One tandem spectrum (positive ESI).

{"spectrum_id": 1, "pepmass": 315.1942, "z": "1+", "peakList": [[101.007, 3], [121.101, 2, "C9H13+"], [129.075, 2], [133.107, 2], [140.068, 2], [150.094, 2], [155.003, 2], [175.147, 2], [176.019, 2], [183.836, 2], [196.992, 3], [206.095, 2], [207.131, 2], [207.151, 2], [211.039, 2], [215.150, 3], [230.145, 2], [241.054, 2], [263.179, 2], [264.741, 2], [267.208, 2], [275.199, 4], [277.220, 2], [291.037, 2], [291.062, 2], [297.181, 26, "C18H26NaO2+ loss of H2O"], [297.232, 3], [298.188, 7], [298.245, 2], [299.191, 5], [300.202, 2], [301.036, 3], [302.682, 3], [306.193, 2], [313.173, 5], [315.194, 100, "C18H28NaO3+ precursor"]]}
Interpretation: Composition C18H28NaO3+; not identified further. This ion alone may not settle the call. It comes off at 295 s.

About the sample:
Organism or sample type: Cyanobacteria
MS platform: maXis
Preparation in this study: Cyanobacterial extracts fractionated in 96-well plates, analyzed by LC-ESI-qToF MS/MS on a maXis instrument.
Method: LC-ESI-qToF MS/MS, maXis
Study: Cyanobacteria
Accession: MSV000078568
